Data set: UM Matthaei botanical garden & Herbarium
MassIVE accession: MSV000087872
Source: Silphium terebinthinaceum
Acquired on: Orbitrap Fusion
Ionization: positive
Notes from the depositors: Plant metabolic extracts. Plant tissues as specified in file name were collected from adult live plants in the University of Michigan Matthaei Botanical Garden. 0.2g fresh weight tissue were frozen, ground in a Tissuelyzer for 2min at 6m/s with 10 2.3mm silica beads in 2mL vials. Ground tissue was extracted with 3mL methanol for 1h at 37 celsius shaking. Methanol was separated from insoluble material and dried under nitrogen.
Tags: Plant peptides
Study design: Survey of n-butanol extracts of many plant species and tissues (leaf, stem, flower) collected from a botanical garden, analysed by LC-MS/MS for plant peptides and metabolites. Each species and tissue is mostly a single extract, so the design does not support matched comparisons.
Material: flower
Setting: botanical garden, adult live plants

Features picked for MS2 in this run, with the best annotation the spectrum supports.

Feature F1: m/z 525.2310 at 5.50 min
82.940	3
92.882	3
245.063	3 C8H14NaO7+
259.167	5 C15H24NaO2+
277.178	9 C15H26NaO3+
289.052	11
334.716	6
334.759	10
436.249	3
437.176	3
439.230	5 C21H36NaO8+ (C3H2O3 lost)
445.217	4
463.231	9 C23H36NaO8+ (CH2O3 lost)
481.241	42 C23H38NaO9+ (CO2 lost)
489.210	11
496.336	3
507.218	17
525.229	100 precursor
Best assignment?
Likely formula C24H38O11 ([M+Na]+, ion C24H38NaO11+).

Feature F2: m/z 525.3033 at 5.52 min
81.993	2
106.081	2
277.176	21 C15H26NaO3+
284.072	2
289.054	2
345.239	2 C20H34NaO3+ (C6H12O6 lost)
347.255	16 C20H36NaO3+ (C6H10O6 lost)
423.163	2
437.862	2
458.178	3
481.246	3
525.303	100 precursor
Identity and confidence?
Likely formula C26H46O9 ([M+Na]+, ion C26H46NaO9+).

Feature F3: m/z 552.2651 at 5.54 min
81.070	39 C6H9+
85.029	6 C4H5O2+
87.008	8 C3H3O3+
96.075	6
97.029	65 C5H5O2+
105.019	15 C3H5O4+
115.039	12 C5H7O3+
124.157	5
127.038	7 C6H7O3+
137.132	42 C10H17+
201.039	100 C8H9O6+
219.049	59 C8H11O7+
334.736	6
334.772	19
334.835	5
345.081	26
363.092	10 C14H19O11+ (C10H23NO2 lost)
375.232	7
Identity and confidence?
Likely formula C24H38O13 ([M+NH4]+, ion C24H42NO13+). Class: Fatty Acyls.

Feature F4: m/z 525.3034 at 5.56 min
62.902	2
203.053	33 C6H12NaO6+
275.198	12 C16H28NaO2+
334.771	7
334.815	4
345.204	3 C19H30NaO4+ (C7H16O5 lost)
345.240	31 C20H34NaO3+ (C6H12O6 lost)
347.255	6 C20H36NaO3+ (C6H10O6 lost)
481.240	4 C23H38NaO9+ (C3H8 lost)
507.217	6
525.302	100 precursor
Annotation?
Likely formula C26H46O9 ([M+Na]+, ion C26H46NaO9+). Class: Prenol lipids.

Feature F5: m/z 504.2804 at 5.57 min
81.070	5 C6H9+
85.029	11 C4H5O2+
95.086	8 C7H11+
97.029	3
105.018	11 C3H5O4+
107.086	4
109.101	4
119.086	3
123.117	3
127.039	12 C6H7O3+
133.101	4
145.049	7 C6H9O4+
147.117	17 C11H15+
161.132	3
203.179	100 C15H23+
221.189	12 C15H25O+
231.050	5 C9H11O7+
334.796	5
What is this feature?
Likely formula C24H38O10 ([M+NH4]+, ion C24H42NO10+). Class: Prenol lipids.

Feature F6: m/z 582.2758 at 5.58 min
69.034	5 C4H5O+
81.070	100 C6H9+
85.029	35 C4H5O2+
87.008	8 C3H3O3+
97.028	5 C5H5O2+
105.018	81 C3H5O4+
109.029	7 C6H5O2+
127.039	49 C6H7O3+
137.132	72 C10H17+
145.049	40 C6H9O4+
159.028	9 C6H7O5+
213.040	5 C9H9O6+
231.050	39 C9H11O7+
249.060	33 C9H13O8+
312.228	3
488.271	4
525.300	4
540.892	3
Which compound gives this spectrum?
Likely formula C25H40O14 ([M+NH4]+, ion C25H44NO14+).

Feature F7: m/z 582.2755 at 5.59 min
69.034	2
81.070	100 C6H9+
84.887	2
85.029	23 C4H5O2+
87.008	6 C3H3O3+
95.086	6 C7H11+
97.029	9 C5H5O2+
105.018	91 C3H5O4+
109.029	7 C6H5O2+
127.039	44 C6H7O3+
137.132	75 C10H17+
145.049	37 C6H9O4+
159.029	7 C6H7O5+
167.071	4
189.039	3
213.039	7 C9H9O6+
231.050	33 C9H11O7+
249.060	34 C9H13O8+
Identity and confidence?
Likely formula C25H40O14 ([M+NH4]+, ion C25H44NO14+).

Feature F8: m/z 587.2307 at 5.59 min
87.071	4
95.947	4
273.827	5
347.093	12
365.104	5 C12H22NaO11+
389.105	11 C14H22NaO11+ (C11H18O3 lost)
407.116	52 C14H24NaO12+ (C11H16O2 lost)
433.094	12 C15H22NaO13+ (C10H18O lost)
451.105	100 C15H24NaO14+ (C10H16 lost)
543.242	21 C24H40NaO12+ (CO2 lost)
587.229	54 precursor
What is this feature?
Likely formula C25H40O14 ([M+Na]+, ion C25H40NaO14+).

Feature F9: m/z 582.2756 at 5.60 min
81.070	100 C6H9+
85.029	31 C4H5O2+
87.008	8 C3H3O3+
95.086	6 C7H11+
97.029	9 C5H5O2+
105.018	89 C3H5O4+
109.028	10 C6H5O2+
127.039	45 C6H7O3+
137.132	78 C10H17+
145.050	36 C6H9O4+
231.050	34 C9H11O7+
249.059	39 C9H13O8+
295.105	6
334.748	16
334.791	19
423.065	6
459.995	7
525.146	7
Which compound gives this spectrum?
Likely formula C25H40O14 ([M+NH4]+, ion C25H44NO14+).

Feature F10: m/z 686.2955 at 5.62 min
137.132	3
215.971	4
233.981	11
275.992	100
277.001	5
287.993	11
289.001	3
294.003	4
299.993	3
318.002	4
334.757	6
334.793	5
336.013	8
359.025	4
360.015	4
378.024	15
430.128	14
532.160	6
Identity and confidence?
Not annotated.

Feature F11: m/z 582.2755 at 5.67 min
81.070	33 C6H9+
85.029	23 C4H5O2+
87.008	5 C3H3O3+
97.029	6 C5H5O2+
99.045	3
105.018	62 C3H5O4+
109.029	6 C6H5O2+
127.039	32 C6H7O3+
137.132	100 C10H17+
145.049	19 C6H9O4+
159.029	4 C6H7O5+
189.039	2
213.039	5 C9H9O6+
231.049	24 C9H11O7+
249.060	32 C9H13O8+
334.794	8
334.856	2
What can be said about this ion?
Likely formula C25H40O14 ([M+NH4]+, ion C25H44NO14+).

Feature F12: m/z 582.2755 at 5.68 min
69.034	2
81.070	33 C6H9+
85.029	21 C4H5O2+
87.008	6 C3H3O3+
97.029	5 C5H5O2+
105.018	57 C3H5O4+
109.028	6 C6H5O2+
127.039	31 C6H7O3+
137.132	100 C10H17+
145.049	19 C6H9O4+
159.029	5 C6H7O5+
189.039	2
213.039	3
231.049	22 C9H11O7+
249.060	28 C9H13O8+
What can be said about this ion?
Likely formula C25H40O14 ([M+NH4]+, ion C25H44NO14+).

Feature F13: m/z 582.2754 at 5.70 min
69.034	2
81.070	36 C6H9+
85.029	25 C4H5O2+
87.008	5 C3H3O3+
95.086	2
97.029	5 C5H5O2+
105.018	55 C3H5O4+
109.029	7 C6H5O2+
127.039	33 C6H7O3+
137.132	100 C10H17+
145.049	20 C6H9O4+
159.029	5 C6H7O5+
189.038	3
213.040	3
231.050	26 C9H11O7+
237.031	2
249.060	27 C9H13O8+
444.306	2
Which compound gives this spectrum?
Likely formula C25H40O14 ([M+NH4]+, ion C25H44NO14+).

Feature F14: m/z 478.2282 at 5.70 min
81.070	4
85.029	29 C4H5O2+
87.008	7 C3H3O3+
97.029	18 C5H5O2+
99.044	3
105.018	56 C3H5O4+
109.029	20 C6H5O2+
127.039	52 C6H7O3+
135.117	26 C10H15+
137.132	4 C10H17+
145.049	28 C6H9O4+
153.127	100 C10H17O+
159.028	6 C6H7O5+
189.039	4
213.039	5 C9H9O6+
231.050	32 C9H11O7+
249.060	9 C9H13O8+
334.781	5
Annotation?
Likely formula C21H32O11 ([M+NH4]+, ion C21H36NO11+).

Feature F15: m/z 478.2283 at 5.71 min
81.070	3
85.029	32 C4H5O2+
87.008	8 C3H3O3+
93.070	5 C7H9+
97.029	17 C5H5O2+
99.044	4
105.018	54 C3H5O4+
107.085	4
109.029	20 C6H5O2+
109.101	3
127.039	56 C6H7O3+
135.117	25 C10H15+
145.049	29 C6H9O4+
153.127	100 C10H17O+
159.029	7 C6H7O5+
213.039	8 C9H9O6+
231.049	31 C9H11O7+
249.060	7 C9H13O8+
Annotation?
Likely formula C21H32O11 ([M+NH4]+, ion C21H36NO11+).

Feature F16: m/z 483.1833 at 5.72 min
175.109	1
185.042	1
212.071	1
227.052	4 C8H12NaO6+
235.130	2 C12H20NaO3+
271.042	11 C9H12NaO8+
323.104	1
331.064	1 C11H16NaO10+ (C10H16O lost)
379.171	4
397.183	6 C18H30NaO8+ (C3H2O3 lost)
423.162	7 C19H28NaO9+ (C2H4O2 lost)
439.193	18 C20H32NaO9+ (CO2 lost)
483.183	100 precursor
Which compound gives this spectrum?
Likely formula C21H32O11 ([M+Na]+, ion C21H32NaO11+).

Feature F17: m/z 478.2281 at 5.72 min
85.029	31 C4H5O2+
87.008	6 C3H3O3+
93.070	5 C7H9+
97.029	16 C5H5O2+
99.044	6 C5H7O2+
105.018	61 C3H5O4+
107.086	5 C8H11+
109.028	20 C6H5O2+
109.101	5 C8H13+
127.039	61 C6H7O3+
135.117	30 C10H15+
137.132	4 C10H17+
145.049	29 C6H9O4+
153.127	100 C10H17O+
159.029	11 C6H7O5+
213.038	9 C9H9O6+
231.049	32 C9H11O7+
249.060	11 C9H13O8+
What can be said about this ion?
Likely formula C21H32O11 ([M+NH4]+, ion C21H36NO11+).

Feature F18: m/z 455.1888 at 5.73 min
191.179	1
227.052	1
243.048	2 C8H12NaO7+
245.063	7 C8H14NaO7+
287.037	10 C9H12NaO9+ (C11H20O lost)
289.052	47 C9H14NaO9+ (C11H18O lost)
334.767	3
369.186	2
411.198	21 C19H32NaO8+ (CO2 lost)
455.188	100 precursor
Annotation?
Likely formula C20H32O10 ([M+Na]+, ion C20H32NaO10+).

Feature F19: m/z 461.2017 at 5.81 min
81.070	2
85.029	6 C4H5O2+
87.008	3
93.070	9 C7H9+
95.086	2
97.028	2
105.018	7 C3H5O4+
107.086	11 C8H11+
109.029	3
109.102	3
127.039	12 C6H7O3+
135.117	74 C10H15+
145.049	4 C6H9O4+
153.127	100 C10H17O+
165.091	3
213.148	20 C12H21O3+
231.049	3
379.172	8
Best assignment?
Ion formula C21H33O11+; adduct and structure open.

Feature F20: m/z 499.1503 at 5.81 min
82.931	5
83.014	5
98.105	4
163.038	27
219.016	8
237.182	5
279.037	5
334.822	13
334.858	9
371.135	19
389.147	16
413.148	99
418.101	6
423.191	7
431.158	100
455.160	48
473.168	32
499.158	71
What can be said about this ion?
No annotation.

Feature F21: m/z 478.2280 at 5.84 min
85.029	8 C4H5O2+
93.070	4 C7H9+
97.029	4 C5H5O2+
105.018	11 C3H5O4+
107.086	5 C8H11+
109.028	3
109.101	3
127.039	15 C6H7O3+
135.117	56 C10H15+
145.049	8 C6H9O4+
153.127	100 C10H17O+
195.138	2
213.148	46 C12H21O3+
231.050	7 C9H11O7+
383.170	4 C19H27O8+ (C2H9NO3 lost)
What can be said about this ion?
Best ion formula, uncertain: C21H36NO11+. Another ion of the same compound would help confirm this.

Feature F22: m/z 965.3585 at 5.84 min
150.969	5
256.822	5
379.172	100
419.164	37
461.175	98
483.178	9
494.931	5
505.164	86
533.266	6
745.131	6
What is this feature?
No annotation.

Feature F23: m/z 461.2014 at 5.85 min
81.034	3
85.029	10 C4H5O2+
91.977	3
93.070	9 C7H9+
97.029	4 C5H5O2+
105.018	10 C3H5O4+
107.079	3
107.086	10 C8H11+
109.101	5 C8H13+
127.039	14 C6H7O3+
135.117	66 C10H15+
145.049	3
153.127	100 C10H17O+
165.091	7 C10H13O2+
213.148	18 C12H21O3+
231.050	6 C9H11O7+
274.095	3
379.172	7
Annotation?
Ion formula C21H33O11+; adduct and structure open.

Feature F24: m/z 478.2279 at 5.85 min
85.029	42 C4H5O2+
87.008	10 C3H3O3+
97.029	22 C5H5O2+
105.018	85 C3H5O4+
109.029	14 C6H5O2+
109.101	34 C8H13+
127.039	77 C6H7O3+
135.117	33 C10H15+
145.049	53 C6H9O4+
153.127	100 C10H17O+
173.044	21 C7H9O5+
195.138	12 C12H19O2+
213.148	15 C12H21O3+
231.049	37 C9H11O7+
249.060	16 C9H13O8+
261.060	18 C10H13O8+
277.055	14 C10H13O9+
383.169	27 C19H27O8+ (C2H9NO3 lost)
Identity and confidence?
Likely formula C21H32O11 ([M+NH4]+, ion C21H36NO11+).

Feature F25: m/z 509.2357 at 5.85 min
245.063	9 C8H14NaO7+
287.037	15 C9H12NaO9+
289.052	100 C9H14NaO9+
465.246	8 C23H38NaO8+ (CO2 lost)
491.225	4 C24H36NaO9+ (H2O lost)
509.235	45 precursor
Which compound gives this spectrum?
Likely formula C24H38O10 ([M+Na]+, ion C24H38NaO10+).

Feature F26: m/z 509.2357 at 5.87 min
243.048	2
245.063	8 C8H14NaO7+
287.037	16 C9H12NaO9+
289.052	100 C9H14NaO9+
465.246	8 C23H38NaO8+ (CO2 lost)
491.224	4 C24H36NaO9+ (H2O lost)
509.235	50 precursor
What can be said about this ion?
Likely formula C24H38O10 ([M+Na]+, ion C24H38NaO10+).

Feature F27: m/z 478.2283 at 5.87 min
85.029	41 C4H5O2+
97.029	19 C5H5O2+
105.019	68 C3H5O4+
109.029	14 C6H5O2+
109.101	27 C8H13+
127.039	69 C6H7O3+
135.117	35 C10H15+
145.049	50 C6H9O4+
153.127	100 C10H17O+
159.029	9 C6H7O5+
173.045	19 C7H9O5+
195.138	9 C12H19O2+
213.039	8 C9H9O6+
231.049	27 C9H11O7+
249.060	15 C9H13O8+
261.059	19
277.055	14 C10H13O9+
383.169	32 C19H27O8+ (C2H9NO3 lost)
What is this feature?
Likely formula C21H32O11 ([M+NH4]+, ion C21H36NO11+).

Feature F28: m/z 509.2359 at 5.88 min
70.029	4
243.048	2
245.063	8 C8H14NaO7+
266.977	3
287.037	11 C9H12NaO9+
289.053	100 C9H14NaO9+
334.769	2
334.805	4
334.842	3
465.245	10 C23H38NaO8+ (CO2 lost)
491.225	5 C24H36NaO9+ (H2O lost)
509.236	53 precursor
Annotation?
Likely formula C24H38O10 ([M+Na]+, ion C24H38NaO10+).

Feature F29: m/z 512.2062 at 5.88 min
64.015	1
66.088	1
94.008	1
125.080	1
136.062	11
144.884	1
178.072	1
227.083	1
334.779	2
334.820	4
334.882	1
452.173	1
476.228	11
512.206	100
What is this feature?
No confident match or formula.
